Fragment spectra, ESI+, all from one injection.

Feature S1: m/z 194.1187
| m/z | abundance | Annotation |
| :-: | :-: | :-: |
| 107.049 | 100.00 | C7H7O+ |
| 135.044 | 83.50 | C8H7O2+ |
| 79.055 | 14.42 | C6H7+ |
| 90.945 | 10.70 |  |
| 79.020 | 9.07 |  |
| 88.970 | 8.37 |  |
| 116.966 | 8.37 |  |
| 138.112 | 8.37 |  |
| 110.959 | 8.14 |  |
| 133.101 | 8.14 | C10H13+ |
| 74.976 | 7.90 |  |
| 91.054 | 7.90 | C7H7+ |
| 95.045 | 7.90 |  |
| 100.944 | 7.44 |  |
| 108.054 | 7.21 |  |
| 180.904 | 6.98 |  |
| 95.082 | 6.74 |  |
| 105.046 | 6.28 |  |
| 109.960 | 6.05 |  |
| 150.003 | 6.05 |  |
| 102.949 | 5.81 |  |
| 74.940 | 5.58 |  |
| 134.925 | 5.35 |  |
| 164.985 | 4.88 |  |
| 119.000 | 4.65 |  |
| 108.978 | 4.42 |  |
Interpretation: Composition C11H16NO2+; not identified further. Elutes at 135 s.

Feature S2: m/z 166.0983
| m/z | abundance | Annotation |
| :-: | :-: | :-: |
| 124.087 | 100.00 | C6H10N3+ |
| 83.060 | 17.63 | C4H7N2+ |
| 148.087 | 11.23 | C8H10N3+ |
| 125.093 | 7.01 |  |
| 84.078 | 4.47 |  |
| 125.067 | 4.47 |  |
| 109.078 | 4.23 |  |
Interpretation: C8H12N3O+; most likely C8H11N3O as [M+H]+. No structure assigned. Class: Organonitrogen compounds. Elutes at 419 s.
Structure candidates for C8H11N3O [M+H]+, most likely first: 0.05 N-(4,6-dimethylpyrimidin-2-yl)acetamide, CC(=O)Nc1nc(C)cc(C)n1; 0.05 N-(2,5-dimethylpyrimidin-4-yl)acetamide, CC(=O)Nc1nc(C)ncc1C (in silico); 0.90 other

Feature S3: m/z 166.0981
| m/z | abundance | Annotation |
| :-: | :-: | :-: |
| 124.087 | 100.00 | C6H10N3+ |
| 166.095 | 14.00 |  |
| 83.060 | 11.49 | C4H7N2+ |
| 107.061 | 10.24 | C6H7N2+ |
| 84.048 | 9.34 |  |
| 105.049 | 8.98 |  |
| 91.055 | 7.18 | C7H7+ |
| 81.043 | 7.00 | C4H5N2+ |
| 94.065 | 6.46 | C6H8N+ |
| 84.964 | 5.92 |  |
| 125.068 | 5.75 |  |
| 134.072 | 5.57 | C7H8N3+ |
| 148.088 | 5.57 | C8H10N3+ |
| 125.087 | 5.03 |  |
| 103.055 | 4.85 |  |
Interpretation: C8H12N3O+; most likely C8H11N3O as [M+H]+. No structure assigned. Class: Organonitrogen compounds. Elutes at 384 s.
Structure candidates for C8H11N3O [M+H]+, most likely first: 0.05 N-(4,6-dimethylpyrimidin-2-yl)acetamide, CC(=O)Nc1nc(C)cc(C)n1; 0.05 N-(2,5-dimethylpyrimidin-4-yl)acetamide, CC(=O)Nc1nc(C)ncc1C (in silico); 0.90 other

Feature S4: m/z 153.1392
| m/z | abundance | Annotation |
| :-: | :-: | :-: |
| 153.137 | 100.00 |  |
| 96.082 | 24.49 | C6H10N+ |
| 97.085 | 13.12 |  |
| 98.085 | 11.08 |  |
| 123.099 | 9.04 |  |
| 82.065 | 8.75 | C5H8N+ |
| 109.084 | 8.16 |  |
| 120.951 | 6.71 |  |
Interpretation: Composition C9H17N2+; not identified further. Elutes at 404 s.

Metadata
Acquired on: maXis
Study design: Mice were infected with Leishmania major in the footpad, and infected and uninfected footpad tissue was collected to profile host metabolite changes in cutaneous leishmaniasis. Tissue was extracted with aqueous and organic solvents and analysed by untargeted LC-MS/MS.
Sample metadata: run type: pooled QC; method: aqueous extract
Data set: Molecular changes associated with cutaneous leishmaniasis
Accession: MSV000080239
